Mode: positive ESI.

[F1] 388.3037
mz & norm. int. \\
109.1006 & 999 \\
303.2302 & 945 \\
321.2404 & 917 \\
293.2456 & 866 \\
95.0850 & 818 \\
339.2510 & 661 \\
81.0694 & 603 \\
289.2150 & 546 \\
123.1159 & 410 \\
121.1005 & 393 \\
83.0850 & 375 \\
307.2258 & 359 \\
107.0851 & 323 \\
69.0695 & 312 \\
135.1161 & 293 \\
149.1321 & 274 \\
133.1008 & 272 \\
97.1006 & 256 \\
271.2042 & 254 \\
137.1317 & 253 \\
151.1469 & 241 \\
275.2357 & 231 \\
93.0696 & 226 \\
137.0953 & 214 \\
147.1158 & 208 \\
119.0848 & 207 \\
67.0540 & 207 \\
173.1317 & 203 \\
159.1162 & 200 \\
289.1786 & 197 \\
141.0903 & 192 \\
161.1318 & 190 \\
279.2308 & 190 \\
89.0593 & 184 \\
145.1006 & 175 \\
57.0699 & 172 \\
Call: Ion formula C21H42NO5+; adduct and structure open. RT = 10.3 min.
Peaks: 57.0699: C4H9+; 67.0540: C5H7+; 69.0695: C5H9+; 81.0694: C6H9+; 83.0850: C6H11+; 93.0696: C7H9+; 95.0850: C7H11+; 97.1006: C7H13+; 107.0851: C8H11+; 109.1006: C8H13+; 119.0848: C9H11+; 121.1005: C9H13+; 123.1159: C9H15+; 133.1008: C10H13+; 135.1161: C10H15+; 137.0953: C9H13O+; 137.1317: C10H17+; 141.0903: C8H13O2+; 145.1006: C11H13+; 147.1158: C11H15+; 149.1321: C11H17+; 151.1469: C11H19+; 159.1162: C12H15+; 161.1318: C12H17+; 173.1317: C13H17+; 271.2042: C19H27O+; 275.2357: C19H31O+; 279.2308: C18H31O2+; 289.2150: C19H29O2+; 293.2456: C19H33O2+; 303.2302: C20H31O2+; 307.2258: C19H31O3+; 321.2404: C20H33O3+; 339.2510: C20H35O4+

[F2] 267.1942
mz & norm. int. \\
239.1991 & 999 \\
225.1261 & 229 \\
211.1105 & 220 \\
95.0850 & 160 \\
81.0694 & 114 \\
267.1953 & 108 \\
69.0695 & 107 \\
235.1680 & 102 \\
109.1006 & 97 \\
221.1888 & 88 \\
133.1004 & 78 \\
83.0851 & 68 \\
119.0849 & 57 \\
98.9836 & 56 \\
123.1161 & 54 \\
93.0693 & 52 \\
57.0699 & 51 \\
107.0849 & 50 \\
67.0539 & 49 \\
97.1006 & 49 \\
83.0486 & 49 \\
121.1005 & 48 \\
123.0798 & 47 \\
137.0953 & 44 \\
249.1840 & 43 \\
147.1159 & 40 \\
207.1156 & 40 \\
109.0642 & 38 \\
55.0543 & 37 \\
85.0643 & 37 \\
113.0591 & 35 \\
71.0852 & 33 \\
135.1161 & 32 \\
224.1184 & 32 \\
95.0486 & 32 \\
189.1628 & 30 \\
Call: Ion formula C16H27O3+; adduct and structure open. RT = 10.3 min.
Peaks: 57.0699: C4H9+; 67.0539: C5H7+; 69.0695: C5H9+; 81.0694: C6H9+; 83.0486: C5H7O+; 83.0851: C6H11+; 93.0693: C7H9+; 95.0850: C7H11+; 97.1006: C7H13+; 107.0849: C8H11+; 109.1006: C8H13+; 119.0849: C9H11+; 121.1005: C9H13+; 123.0798: C8H11O+; 123.1161: C9H15+; 133.1004: C10H13+; 137.0953: C9H13O+; 221.1888: C15H25O+; 235.1680: C15H23O2+; 239.1991: C15H27O2+; 249.1840: C16H25O2+; 267.1953: C16H27O3+ (precursor)

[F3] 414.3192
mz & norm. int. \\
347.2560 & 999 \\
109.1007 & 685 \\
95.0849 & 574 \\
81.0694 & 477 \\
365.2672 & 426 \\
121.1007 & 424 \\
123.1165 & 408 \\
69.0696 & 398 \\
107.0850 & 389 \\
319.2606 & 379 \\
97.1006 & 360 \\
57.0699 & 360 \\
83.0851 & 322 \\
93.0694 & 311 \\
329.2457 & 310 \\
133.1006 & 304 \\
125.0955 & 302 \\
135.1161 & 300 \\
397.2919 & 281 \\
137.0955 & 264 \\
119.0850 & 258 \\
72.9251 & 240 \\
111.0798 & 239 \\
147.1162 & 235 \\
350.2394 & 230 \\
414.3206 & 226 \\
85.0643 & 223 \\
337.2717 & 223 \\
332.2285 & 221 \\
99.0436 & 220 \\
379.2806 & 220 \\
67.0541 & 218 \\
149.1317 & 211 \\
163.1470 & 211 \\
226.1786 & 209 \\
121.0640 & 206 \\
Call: Ion formula C23H44NO5+; adduct and structure open. RT = 10.3 min.
Peaks: 57.0699: C4H9+; 67.0541: C5H7+; 69.0696: C5H9+; 81.0694: C6H9+; 83.0851: C6H11+; 85.0643: C5H9O+; 93.0694: C7H9+; 95.0849: C7H11+; 97.1006: C7H13+; 99.0436: C5H7O2+; 107.0850: C8H11+; 109.1007: C8H13+; 111.0798: C7H11O+; 119.0850: C9H11+; 121.0640: C8H9O+; 121.1007: C9H13+; 123.1165: C9H15+; 125.0955: C8H13O+; 133.1006: C10H13+; 135.1161: C10H15+; 137.0955: C9H13O+; 147.1162: C11H15+; 149.1317: C11H17+; 163.1470: C12H19+; 226.1786: C13H24NO2+; 319.2606: C21H35O2+; 329.2457: C22H33O2+; 337.2717: C21H37O3+; 347.2560: C22H35O3+; 365.2672: C22H37O4+; 397.2919: C23H41O5+; 414.3206: C23H44NO5+ (precursor)

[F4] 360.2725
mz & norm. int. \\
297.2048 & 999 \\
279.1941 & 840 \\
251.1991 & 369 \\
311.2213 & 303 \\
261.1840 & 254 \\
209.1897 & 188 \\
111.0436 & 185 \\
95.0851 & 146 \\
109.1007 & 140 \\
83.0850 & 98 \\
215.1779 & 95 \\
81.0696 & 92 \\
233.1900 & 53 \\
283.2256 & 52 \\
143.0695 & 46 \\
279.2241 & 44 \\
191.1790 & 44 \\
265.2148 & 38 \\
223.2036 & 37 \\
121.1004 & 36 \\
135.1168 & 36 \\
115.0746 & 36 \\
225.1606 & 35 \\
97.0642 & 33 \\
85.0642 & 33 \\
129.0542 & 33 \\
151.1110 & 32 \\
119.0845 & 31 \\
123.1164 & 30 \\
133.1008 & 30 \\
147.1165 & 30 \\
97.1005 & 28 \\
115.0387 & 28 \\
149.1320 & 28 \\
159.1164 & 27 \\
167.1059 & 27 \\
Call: C19H38NO5+; most likely C19H34O5 as [M+NH4]+. No structure assigned. RT = 10.3 min.
Peaks: 81.0696: C6H9+; 83.0850: C6H11+; 95.0851: C7H11+; 109.1007: C8H13+; 111.0436: C6H7O2+; 143.0695: C7H11O3+; 191.1790: C14H23+; 209.1897: C14H25O+; 215.1779: C16H23+; 251.1991: C16H27O2+; 261.1840: C17H25O2+; 279.1941: C17H27O3+; 283.2256: C17H31O3+; 297.2048: C17H29O4+

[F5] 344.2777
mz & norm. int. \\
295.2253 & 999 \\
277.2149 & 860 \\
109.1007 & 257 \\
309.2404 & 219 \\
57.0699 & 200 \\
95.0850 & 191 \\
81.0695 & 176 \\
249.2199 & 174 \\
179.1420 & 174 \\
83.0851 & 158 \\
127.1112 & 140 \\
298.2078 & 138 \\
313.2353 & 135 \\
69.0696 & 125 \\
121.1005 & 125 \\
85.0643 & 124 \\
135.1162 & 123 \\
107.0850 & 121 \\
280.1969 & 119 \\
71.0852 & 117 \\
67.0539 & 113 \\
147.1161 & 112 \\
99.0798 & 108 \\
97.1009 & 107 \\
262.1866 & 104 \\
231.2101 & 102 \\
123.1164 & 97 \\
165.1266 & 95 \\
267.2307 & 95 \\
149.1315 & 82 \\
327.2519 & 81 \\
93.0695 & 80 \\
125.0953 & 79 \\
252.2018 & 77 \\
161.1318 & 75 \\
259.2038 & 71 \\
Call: Ion formula C19H38NO4+; adduct and structure open. Likely class: Fatty Acyls. RT = 10.3 min.
Peaks: 57.0699: C4H9+; 67.0539: C5H7+; 69.0696: C5H9+; 71.0852: C5H11+; 81.0695: C6H9+; 83.0851: C6H11+; 85.0643: C5H9O+; 93.0695: C7H9+; 95.0850: C7H11+; 97.1009: C7H13+; 99.0798: C6H11O+; 107.0850: C8H11+; 109.1007: C8H13+; 121.1005: C9H13+; 123.1164: C9H15+; 125.0953: C8H13O+; 127.1112: C8H15O+; 135.1162: C10H15+; 147.1161: C11H15+; 149.1315: C11H17+; 161.1318: C12H17+; 165.1266: C11H17O+; 179.1420: C12H19O+; 231.2101: C17H27+; 249.2199: C17H29O+; 259.2038: C18H27O+; 267.2307: C17H31O2+; 277.2149: C18H29O2+; 295.2253: C18H31O3+; 309.2404: C19H33O3+; 313.2353: C18H33O4+; 327.2519: C19H35O4+

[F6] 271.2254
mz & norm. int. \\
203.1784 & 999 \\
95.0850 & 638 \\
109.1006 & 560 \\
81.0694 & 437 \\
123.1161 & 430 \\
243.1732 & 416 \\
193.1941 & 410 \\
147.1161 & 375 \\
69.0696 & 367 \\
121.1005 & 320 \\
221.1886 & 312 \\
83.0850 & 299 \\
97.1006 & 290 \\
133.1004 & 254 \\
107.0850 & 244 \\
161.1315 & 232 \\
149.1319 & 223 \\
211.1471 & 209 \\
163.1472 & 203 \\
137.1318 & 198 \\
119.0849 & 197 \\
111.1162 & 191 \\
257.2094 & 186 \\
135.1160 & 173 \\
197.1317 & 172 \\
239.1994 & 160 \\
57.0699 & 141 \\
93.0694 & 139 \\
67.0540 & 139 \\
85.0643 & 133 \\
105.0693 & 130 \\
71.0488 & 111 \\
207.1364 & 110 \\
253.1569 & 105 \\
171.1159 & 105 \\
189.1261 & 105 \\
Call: C16H31O3+; most likely C16H30O3 as [M+H]+. No structure assigned. Likely class: Fatty Acyls. RT = 10.3 min.
Peaks: 57.0699: C4H9+; 67.0540: C5H7+; 69.0696: C5H9+; 71.0488: C4H7O+; 81.0694: C6H9+; 83.0850: C6H11+; 85.0643: C5H9O+; 93.0694: C7H9+; 95.0850: C7H11+; 97.1006: C7H13+; 105.0693: C8H9+; 107.0850: C8H11+; 109.1006: C8H13+; 111.1162: C8H15+; 119.0849: C9H11+; 121.1005: C9H13+; 123.1161: C9H15+; 133.1004: C10H13+; 135.1160: C10H15+; 137.1318: C10H17+; 147.1161: C11H15+; 149.1319: C11H17+; 193.1941: C14H25+; 203.1784: C15H23+; 221.1886: C15H25O+; 239.1994: C15H27O2+; 257.2094: C15H29O3+

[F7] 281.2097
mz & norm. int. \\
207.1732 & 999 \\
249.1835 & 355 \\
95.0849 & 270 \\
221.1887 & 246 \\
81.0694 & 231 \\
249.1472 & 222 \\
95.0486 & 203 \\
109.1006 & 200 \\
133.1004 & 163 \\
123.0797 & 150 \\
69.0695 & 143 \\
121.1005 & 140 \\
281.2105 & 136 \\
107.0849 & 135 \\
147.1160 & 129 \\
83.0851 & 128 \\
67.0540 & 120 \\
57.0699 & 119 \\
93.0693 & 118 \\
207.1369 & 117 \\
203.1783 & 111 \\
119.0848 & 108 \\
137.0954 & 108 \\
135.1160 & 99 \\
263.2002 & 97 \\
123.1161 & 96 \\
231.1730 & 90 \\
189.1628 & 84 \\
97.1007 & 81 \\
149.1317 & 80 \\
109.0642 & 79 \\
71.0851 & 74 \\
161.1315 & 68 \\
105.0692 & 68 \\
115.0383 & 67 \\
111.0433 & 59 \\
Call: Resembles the [M+H]+ spectrum of Methyl jasmonate (CCC=CCC1C(=O)CCC1CC(=O)OC, m/z 225.1485); the precursor differs by +C4H8. So [M+H]+ of C17H28O3. The link is tentative. RT = 10.3 min.
Peaks: 57.0699: C4H9+; 67.0540: C5H7+; 69.0695: C5H9+; 81.0694: C6H9+; 83.0851: C6H11+; 93.0693: C7H9+; 95.0486: C6H7O+; 95.0849: C7H11+; 105.0692: C8H9+; 107.0849: C8H11+; 109.0642: C7H9O+; 109.1006: C8H13+; 119.0848: C9H11+; 121.1005: C9H13+; 123.0797: C8H11O+; 123.1161: C9H15+; 133.1004: C10H13+; 135.1160: C10H15+; 147.1160: C11H15+; 149.1317: C11H17+; 161.1315: C12H17+; 189.1628: C14H21+; 203.1783: C15H23+; 207.1369: C13H19O2+; 207.1732: C14H23O+; 221.1887: C15H25O+; 231.1730: C16H23O+; 249.1835: C16H25O2+; 281.2105: C17H29O3+ (precursor)

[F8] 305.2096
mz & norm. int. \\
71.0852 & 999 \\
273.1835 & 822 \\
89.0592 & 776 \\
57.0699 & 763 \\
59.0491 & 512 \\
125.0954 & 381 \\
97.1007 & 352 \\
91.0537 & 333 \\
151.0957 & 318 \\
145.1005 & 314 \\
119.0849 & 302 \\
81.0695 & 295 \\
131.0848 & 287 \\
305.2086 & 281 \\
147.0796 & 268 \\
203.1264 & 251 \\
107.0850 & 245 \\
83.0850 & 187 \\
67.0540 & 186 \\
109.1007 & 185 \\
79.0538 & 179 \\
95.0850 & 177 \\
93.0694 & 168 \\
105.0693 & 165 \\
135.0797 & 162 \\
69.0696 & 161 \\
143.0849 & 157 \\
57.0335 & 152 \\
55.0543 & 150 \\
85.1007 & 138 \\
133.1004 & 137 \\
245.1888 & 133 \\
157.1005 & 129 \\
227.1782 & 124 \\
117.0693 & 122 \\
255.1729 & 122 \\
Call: Ion formula C19H29O3+; adduct and structure open. RT = 10.3 min.
Peaks: 55.0543: C4H7+; 57.0335: C3H5O+; 57.0699: C4H9+; 59.0491: C3H7O+; 67.0540: C5H7+; 69.0696: C5H9+; 71.0852: C5H11+; 79.0538: C6H7+; 81.0695: C6H9+; 83.0850: C6H11+; 85.1007: C6H13+; 91.0537: C7H7+; 93.0694: C7H9+; 95.0850: C7H11+; 97.1007: C7H13+; 105.0693: C8H9+; 107.0850: C8H11+; 109.1007: C8H13+; 117.0693: C9H9+; 119.0849: C9H11+; 125.0954: C8H13O+; 131.0848: C10H11+; 133.1004: C10H13+; 135.0797: C9H11O+; 143.0849: C11H11+; 145.1005: C11H13+; 147.0796: C10H11O+; 157.1005: C12H13+; 227.1782: C17H23+; 245.1888: C17H25O+; 255.1729: C18H23O+; 273.1835: C18H25O2+; 305.2086: C19H29O3+ (precursor)

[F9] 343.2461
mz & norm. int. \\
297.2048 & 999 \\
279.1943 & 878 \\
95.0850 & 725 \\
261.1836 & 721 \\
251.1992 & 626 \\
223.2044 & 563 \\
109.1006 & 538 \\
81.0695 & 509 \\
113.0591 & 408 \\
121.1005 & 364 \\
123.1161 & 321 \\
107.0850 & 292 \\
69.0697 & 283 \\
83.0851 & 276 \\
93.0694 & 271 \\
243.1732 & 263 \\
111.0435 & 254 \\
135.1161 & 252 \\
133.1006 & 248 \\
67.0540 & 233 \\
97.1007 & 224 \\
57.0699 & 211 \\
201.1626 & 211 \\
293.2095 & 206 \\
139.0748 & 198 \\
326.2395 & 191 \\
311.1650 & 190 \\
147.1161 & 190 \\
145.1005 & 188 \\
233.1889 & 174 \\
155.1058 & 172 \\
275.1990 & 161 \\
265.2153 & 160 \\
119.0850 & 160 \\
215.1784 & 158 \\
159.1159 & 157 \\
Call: C19H35O5+; most likely C19H34O5 as [M+H]+. No structure assigned. Likely class: Fatty Acyls. RT = 10.3 min.
Peaks: 57.0699: C4H9+; 67.0540: C5H7+; 69.0697: C5H9+; 81.0695: C6H9+; 83.0851: C6H11+; 93.0694: C7H9+; 95.0850: C7H11+; 97.1007: C7H13+; 107.0850: C8H11+; 109.1006: C8H13+; 111.0435: C6H7O2+; 113.0591: C6H9O2+; 119.0850: C9H11+; 121.1005: C9H13+; 123.1161: C9H15+; 133.1006: C10H13+; 135.1161: C10H15+; 139.0748: C8H11O2+; 145.1005: C11H13+; 147.1161: C11H15+; 155.1058: C9H15O2+; 159.1159: C12H15+; 215.1784: C16H23+; 223.2044: C15H27O+; 233.1889: C16H25O+; 243.1732: C17H23O+; 251.1992: C16H27O2+; 261.1836: C17H25O2+; 265.2153: C17H29O2+; 275.1990: C18H27O2+; 279.1943: C17H27O3+; 293.2095: C18H29O3+; 297.2048: C17H29O4+

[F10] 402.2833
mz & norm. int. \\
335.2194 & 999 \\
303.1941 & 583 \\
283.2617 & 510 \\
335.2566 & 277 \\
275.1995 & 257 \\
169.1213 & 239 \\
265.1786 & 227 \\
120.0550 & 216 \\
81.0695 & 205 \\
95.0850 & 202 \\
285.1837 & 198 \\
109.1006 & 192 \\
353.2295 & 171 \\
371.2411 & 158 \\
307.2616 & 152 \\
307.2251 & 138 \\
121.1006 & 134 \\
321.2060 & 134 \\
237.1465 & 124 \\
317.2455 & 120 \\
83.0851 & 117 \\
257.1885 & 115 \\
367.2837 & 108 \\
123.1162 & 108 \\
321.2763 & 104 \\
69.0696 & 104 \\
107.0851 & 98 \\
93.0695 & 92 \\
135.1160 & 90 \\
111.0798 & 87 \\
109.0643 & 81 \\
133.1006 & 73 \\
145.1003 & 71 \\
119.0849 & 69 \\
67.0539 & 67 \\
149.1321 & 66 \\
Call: C21H40NO6+; most likely C21H36O6 as [M+NH4]+. No structure assigned. RT = 10.3 min.
Peaks: 67.0539: C5H7+; 69.0696: C5H9+; 81.0695: C6H9+; 83.0851: C6H11+; 93.0695: C7H9+; 95.0850: C7H11+; 107.0851: C8H11+; 109.0643: C7H9O+; 109.1006: C8H13+; 111.0798: C7H11O+; 119.0849: C9H11+; 121.1006: C9H13+; 123.1162: C9H15+; 133.1006: C10H13+; 135.1160: C10H15+; 145.1003: C11H13+; 149.1321: C11H17+; 169.1213: C10H17O2+; 257.1885: C18H25O+; 275.1995: C18H27O2+; 283.2617: C18H35O2+; 285.1837: C19H25O2+; 303.1941: C19H27O3+; 307.2251: C19H31O3+; 307.2616: C20H35O2+; 335.2194: C20H31O4+; 353.2295: C20H33O5+; 371.2411: C20H35O6+

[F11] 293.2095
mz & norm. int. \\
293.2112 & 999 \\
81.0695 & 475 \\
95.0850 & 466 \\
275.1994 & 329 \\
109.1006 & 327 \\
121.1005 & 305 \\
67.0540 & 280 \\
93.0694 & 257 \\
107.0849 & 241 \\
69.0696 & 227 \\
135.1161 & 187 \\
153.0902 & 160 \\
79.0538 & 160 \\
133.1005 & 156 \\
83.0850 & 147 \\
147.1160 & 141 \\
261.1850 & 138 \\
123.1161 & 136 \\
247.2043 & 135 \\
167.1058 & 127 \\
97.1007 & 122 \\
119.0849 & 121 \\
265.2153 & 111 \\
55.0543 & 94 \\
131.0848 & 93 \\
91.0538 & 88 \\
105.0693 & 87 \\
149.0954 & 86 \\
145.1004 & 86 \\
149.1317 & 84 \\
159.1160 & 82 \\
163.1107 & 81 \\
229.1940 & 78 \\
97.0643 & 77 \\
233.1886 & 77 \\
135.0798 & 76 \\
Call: Ion formula C18H29O3+; adduct and structure open. Likely class: Fatty Acyls. RT = 10.3 min.
Peaks: 55.0543: C4H7+; 67.0540: C5H7+; 69.0696: C5H9+; 79.0538: C6H7+; 81.0695: C6H9+; 83.0850: C6H11+; 91.0538: C7H7+; 93.0694: C7H9+; 95.0850: C7H11+; 97.0643: C6H9O+; 97.1007: C7H13+; 105.0693: C8H9+; 107.0849: C8H11+; 109.1006: C8H13+; 119.0849: C9H11+; 121.1005: C9H13+; 123.1161: C9H15+; 131.0848: C10H11+; 133.1005: C10H13+; 135.0798: C9H11O+; 135.1161: C10H15+; 145.1004: C11H13+; 147.1160: C11H15+; 149.0954: C10H13O+; 149.1317: C11H17+; 153.0902: C9H13O2+; 159.1160: C12H15+; 163.1107: C11H15O+; 167.1058: C10H15O2+; 229.1940: C17H25+; 233.1886: C16H25O+; 247.2043: C17H27O+; 265.2153: C17H29O2+; 275.1994: C18H27O2+; 293.2112: C18H29O3+ (precursor)

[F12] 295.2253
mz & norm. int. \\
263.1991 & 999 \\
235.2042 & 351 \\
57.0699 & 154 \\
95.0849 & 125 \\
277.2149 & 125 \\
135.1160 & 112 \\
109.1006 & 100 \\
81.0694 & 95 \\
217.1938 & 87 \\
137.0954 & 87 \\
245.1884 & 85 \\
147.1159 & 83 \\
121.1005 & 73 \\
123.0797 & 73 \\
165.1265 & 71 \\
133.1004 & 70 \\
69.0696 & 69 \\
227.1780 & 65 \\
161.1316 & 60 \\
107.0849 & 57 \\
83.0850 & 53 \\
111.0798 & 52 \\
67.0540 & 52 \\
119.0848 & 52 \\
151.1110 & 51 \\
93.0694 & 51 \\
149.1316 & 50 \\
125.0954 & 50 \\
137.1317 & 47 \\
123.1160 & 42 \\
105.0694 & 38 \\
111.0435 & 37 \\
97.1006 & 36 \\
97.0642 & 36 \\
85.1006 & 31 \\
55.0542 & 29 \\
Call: Ion formula C18H31O3+; adduct and structure open. RT = 10.3 min.
Peaks: 57.0699: C4H9+; 67.0540: C5H7+; 69.0696: C5H9+; 81.0694: C6H9+; 83.0850: C6H11+; 93.0694: C7H9+; 95.0849: C7H11+; 107.0849: C8H11+; 109.1006: C8H13+; 111.0798: C7H11O+; 119.0848: C9H11+; 121.1005: C9H13+; 123.0797: C8H11O+; 123.1160: C9H15+; 125.0954: C8H13O+; 133.1004: C10H13+; 135.1160: C10H15+; 137.0954: C9H13O+; 137.1317: C10H17+; 147.1159: C11H15+; 149.1316: C11H17+; 151.1110: C10H15O+; 161.1316: C12H17+; 165.1265: C11H17O+; 217.1938: C16H25+; 227.1780: C17H23+; 235.2042: C16H27O+; 245.1884: C17H25O+; 263.1991: C17H27O2+; 277.2149: C18H29O2+

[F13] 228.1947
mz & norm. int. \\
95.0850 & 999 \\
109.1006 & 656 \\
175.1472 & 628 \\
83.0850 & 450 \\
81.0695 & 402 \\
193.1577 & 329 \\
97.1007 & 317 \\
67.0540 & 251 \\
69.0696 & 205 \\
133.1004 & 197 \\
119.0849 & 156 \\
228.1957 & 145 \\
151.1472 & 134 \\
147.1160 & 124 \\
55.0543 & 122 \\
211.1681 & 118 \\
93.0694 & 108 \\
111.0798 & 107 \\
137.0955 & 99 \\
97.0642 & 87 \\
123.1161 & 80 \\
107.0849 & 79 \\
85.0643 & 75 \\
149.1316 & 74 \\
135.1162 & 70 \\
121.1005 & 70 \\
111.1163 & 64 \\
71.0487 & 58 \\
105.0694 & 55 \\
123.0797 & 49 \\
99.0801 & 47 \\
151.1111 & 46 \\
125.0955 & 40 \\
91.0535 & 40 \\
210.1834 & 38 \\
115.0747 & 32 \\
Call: Ion formula C13H26NO2+; adduct and structure open. Likely class: Fatty Acyls. RT = 10.3 min.
Peaks: 55.0543: C4H7+; 67.0540: C5H7+; 69.0696: C5H9+; 71.0487: C4H7O+; 81.0695: C6H9+; 83.0850: C6H11+; 85.0643: C5H9O+; 91.0535: C7H7+; 93.0694: C7H9+; 95.0850: C7H11+; 97.0642: C6H9O+; 97.1007: C7H13+; 99.0801: C6H11O+; 105.0694: C8H9+; 107.0849: C8H11+; 109.1006: C8H13+; 111.0798: C7H11O+; 111.1163: C8H15+; 119.0849: C9H11+; 121.1005: C9H13+; 123.0797: C8H11O+; 123.1161: C9H15+; 125.0955: C8H13O+; 133.1004: C10H13+; 135.1162: C10H15+; 147.1160: C11H15+; 149.1316: C11H17+; 151.1111: C10H15O+; 151.1472: C11H19+; 175.1472: C13H19+; 193.1577: C13H21O+; 211.1681: C13H23O2+; 228.1957: C13H26NO2+ (precursor)

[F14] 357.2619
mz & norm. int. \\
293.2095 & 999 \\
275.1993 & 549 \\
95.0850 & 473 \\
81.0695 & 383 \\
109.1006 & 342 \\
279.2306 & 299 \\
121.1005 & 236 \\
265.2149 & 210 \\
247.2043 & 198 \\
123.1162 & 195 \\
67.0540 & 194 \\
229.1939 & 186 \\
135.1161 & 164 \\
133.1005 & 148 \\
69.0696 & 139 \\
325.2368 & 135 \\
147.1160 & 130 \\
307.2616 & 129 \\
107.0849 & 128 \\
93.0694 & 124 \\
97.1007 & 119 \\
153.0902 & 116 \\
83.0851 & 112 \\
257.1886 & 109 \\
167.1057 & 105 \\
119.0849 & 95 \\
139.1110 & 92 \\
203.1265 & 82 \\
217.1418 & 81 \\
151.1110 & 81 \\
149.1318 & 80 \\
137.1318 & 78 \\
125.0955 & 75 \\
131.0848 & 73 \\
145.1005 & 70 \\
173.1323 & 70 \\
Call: C20H37O5+; most likely C20H36O5 as [M+H]+. No structure assigned. RT = 10.3 min.
Peaks: 67.0540: C5H7+; 69.0696: C5H9+; 81.0695: C6H9+; 83.0851: C6H11+; 93.0694: C7H9+; 95.0850: C7H11+; 97.1007: C7H13+; 107.0849: C8H11+; 109.1006: C8H13+; 119.0849: C9H11+; 121.1005: C9H13+; 123.1162: C9H15+; 125.0955: C8H13O+; 131.0848: C10H11+; 133.1005: C10H13+; 135.1161: C10H15+; 137.1318: C10H17+; 139.1110: C9H15O+; 145.1005: C11H13+; 147.1160: C11H15+; 149.1318: C11H17+; 151.1110: C10H15O+; 153.0902: C9H13O2+; 167.1057: C10H15O2+; 173.1323: C13H17+; 203.1265: C10H19O4+; 217.1418: C11H21O4+; 229.1939: C17H25+; 247.2043: C17H27O+; 257.1886: C18H25O+; 265.2149: C17H29O2+; 275.1993: C18H27O2+; 279.2306: C18H31O2+; 293.2095: C18H29O3+

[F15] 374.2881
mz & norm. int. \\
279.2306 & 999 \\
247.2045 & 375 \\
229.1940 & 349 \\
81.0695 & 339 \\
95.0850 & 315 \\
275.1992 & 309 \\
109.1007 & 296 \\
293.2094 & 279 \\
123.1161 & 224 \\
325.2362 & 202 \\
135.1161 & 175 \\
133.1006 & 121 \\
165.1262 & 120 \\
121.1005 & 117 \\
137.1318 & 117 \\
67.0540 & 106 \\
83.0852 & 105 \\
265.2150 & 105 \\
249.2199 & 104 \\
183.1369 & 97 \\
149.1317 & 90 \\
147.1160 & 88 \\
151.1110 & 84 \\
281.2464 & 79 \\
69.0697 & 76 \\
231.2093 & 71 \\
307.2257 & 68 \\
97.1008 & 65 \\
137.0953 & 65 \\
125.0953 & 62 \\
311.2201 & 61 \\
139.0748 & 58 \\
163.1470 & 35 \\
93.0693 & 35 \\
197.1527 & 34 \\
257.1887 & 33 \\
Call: Ion formula C20H40NO5+; adduct and structure open. RT = 10.3 min.
Peaks: 67.0540: C5H7+; 69.0697: C5H9+; 81.0695: C6H9+; 83.0852: C6H11+; 95.0850: C7H11+; 97.1008: C7H13+; 109.1007: C8H13+; 121.1005: C9H13+; 123.1161: C9H15+; 125.0953: C8H13O+; 133.1006: C10H13+; 135.1161: C10H15+; 137.0953: C9H13O+; 137.1318: C10H17+; 139.0748: C8H11O2+; 147.1160: C11H15+; 149.1317: C11H17+; 151.1110: C10H15O+; 165.1262: C11H17O+; 183.1369: C11H19O2+; 229.1940: C17H25+; 231.2093: C17H27+; 247.2045: C17H27O+; 249.2199: C17H29O+; 265.2150: C17H29O2+; 275.1992: C18H27O2+; 279.2306: C18H31O2+; 281.2464: C18H33O2+; 293.2094: C18H29O3+; 307.2257: C19H31O3+; 311.2201: C18H31O4+; 325.2362: C19H33O4+

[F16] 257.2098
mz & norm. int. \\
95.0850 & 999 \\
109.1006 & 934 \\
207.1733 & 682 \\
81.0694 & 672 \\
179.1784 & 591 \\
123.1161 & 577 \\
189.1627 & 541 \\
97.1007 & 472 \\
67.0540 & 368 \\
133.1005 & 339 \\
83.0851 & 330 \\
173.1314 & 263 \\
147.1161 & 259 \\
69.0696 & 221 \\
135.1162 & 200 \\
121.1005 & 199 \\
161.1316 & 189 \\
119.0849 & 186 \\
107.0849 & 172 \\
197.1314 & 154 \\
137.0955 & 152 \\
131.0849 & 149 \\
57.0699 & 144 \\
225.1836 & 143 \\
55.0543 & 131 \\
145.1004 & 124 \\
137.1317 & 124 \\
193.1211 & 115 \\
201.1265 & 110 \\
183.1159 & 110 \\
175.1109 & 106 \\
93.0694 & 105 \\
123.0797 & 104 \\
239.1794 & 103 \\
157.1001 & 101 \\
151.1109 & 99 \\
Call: Ion formula C15H29O3+; adduct and structure open. RT = 10.3 min.
Peaks: 55.0543: C4H7+; 57.0699: C4H9+; 67.0540: C5H7+; 69.0696: C5H9+; 81.0694: C6H9+; 83.0851: C6H11+; 93.0694: C7H9+; 95.0850: C7H11+; 97.1007: C7H13+; 107.0849: C8H11+; 109.1006: C8H13+; 119.0849: C9H11+; 121.1005: C9H13+; 123.0797: C8H11O+; 123.1161: C9H15+; 131.0849: C10H11+; 133.1005: C10H13+; 135.1162: C10H15+; 137.0955: C9H13O+; 137.1317: C10H17+; 161.1316: C12H17+; 173.1314: C13H17+; 179.1784: C13H23+; 189.1627: C14H21+; 207.1733: C14H23O+; 225.1836: C14H25O2+

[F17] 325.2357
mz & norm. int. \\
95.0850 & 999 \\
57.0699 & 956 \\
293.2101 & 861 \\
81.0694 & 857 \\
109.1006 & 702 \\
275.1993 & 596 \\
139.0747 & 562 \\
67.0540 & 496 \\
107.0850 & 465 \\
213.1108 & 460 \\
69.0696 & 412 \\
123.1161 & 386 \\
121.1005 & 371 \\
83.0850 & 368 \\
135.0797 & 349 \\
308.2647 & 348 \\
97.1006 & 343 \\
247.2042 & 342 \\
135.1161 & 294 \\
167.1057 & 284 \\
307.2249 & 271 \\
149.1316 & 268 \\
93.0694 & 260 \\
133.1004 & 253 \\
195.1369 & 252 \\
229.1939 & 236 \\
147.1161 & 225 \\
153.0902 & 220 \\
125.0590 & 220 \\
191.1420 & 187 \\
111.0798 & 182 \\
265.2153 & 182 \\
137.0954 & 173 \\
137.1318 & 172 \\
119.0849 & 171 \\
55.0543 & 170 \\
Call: Ion formula C19H33O4+; adduct and structure open. RT = 10.3 min.
Peaks: 55.0543: C4H7+; 57.0699: C4H9+; 67.0540: C5H7+; 69.0696: C5H9+; 81.0694: C6H9+; 83.0850: C6H11+; 93.0694: C7H9+; 95.0850: C7H11+; 97.1006: C7H13+; 107.0850: C8H11+; 109.1006: C8H13+; 111.0798: C7H11O+; 119.0849: C9H11+; 121.1005: C9H13+; 123.1161: C9H15+; 125.0590: C7H9O2+; 133.1004: C10H13+; 135.0797: C9H11O+; 135.1161: C10H15+; 137.0954: C9H13O+; 137.1318: C10H17+; 139.0747: C8H11O2+; 147.1161: C11H15+; 149.1316: C11H17+; 153.0902: C9H13O2+; 167.1057: C10H15O2+; 191.1420: C13H19O+; 195.1369: C12H19O2+; 213.1108: C11H17O4+; 229.1939: C17H25+; 247.2042: C17H27O+; 265.2153: C17H29O2+; 275.1993: C18H27O2+; 293.2101: C18H29O3+; 307.2249: C19H31O3+

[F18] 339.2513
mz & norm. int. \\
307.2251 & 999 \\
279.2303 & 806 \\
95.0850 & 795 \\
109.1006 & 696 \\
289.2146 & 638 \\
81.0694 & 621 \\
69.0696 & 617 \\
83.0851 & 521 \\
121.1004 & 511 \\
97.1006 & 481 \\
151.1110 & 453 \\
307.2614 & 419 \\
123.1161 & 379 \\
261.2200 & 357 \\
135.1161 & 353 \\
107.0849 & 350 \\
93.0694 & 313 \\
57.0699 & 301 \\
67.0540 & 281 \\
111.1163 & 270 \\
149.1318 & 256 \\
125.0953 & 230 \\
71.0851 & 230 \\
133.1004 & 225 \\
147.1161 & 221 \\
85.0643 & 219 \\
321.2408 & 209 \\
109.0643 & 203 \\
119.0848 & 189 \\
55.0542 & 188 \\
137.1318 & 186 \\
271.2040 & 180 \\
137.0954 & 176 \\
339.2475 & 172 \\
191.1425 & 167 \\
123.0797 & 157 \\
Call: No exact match. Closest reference: FA 18:1;O methyl ester ([M+H-H2O]+ 295.2632), shifted by +43.9898 (+CO2). Ion formula C20H35O4+. The scaffold is a hypothesis. RT = 10.3 min.
Peaks: 55.0542: C4H7+; 57.0699: C4H9+; 67.0540: C5H7+; 69.0696: C5H9+; 71.0851: C5H11+; 81.0694: C6H9+; 83.0851: C6H11+; 93.0694: C7H9+; 95.0850: C7H11+; 97.1006: C7H13+; 107.0849: C8H11+; 109.1006: C8H13+; 111.1163: C8H15+; 119.0848: C9H11+; 121.1004: C9H13+; 123.1161: C9H15+; 125.0953: C8H13O+; 133.1004: C10H13+; 135.1161: C10H15+; 137.0954: C9H13O+; 137.1318: C10H17+; 147.1161: C11H15+; 149.1318: C11H17+; 151.1110: C10H15O+; 289.2146: C19H29O2+; 307.2251: C19H31O3+; 339.2475: C20H35O4+ (precursor)

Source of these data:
Source given for the study: environmental samples
Method: laboratory 30
Extract: PPL solid-phase extraction
Material: algae extract 5% in marine DOM
Project: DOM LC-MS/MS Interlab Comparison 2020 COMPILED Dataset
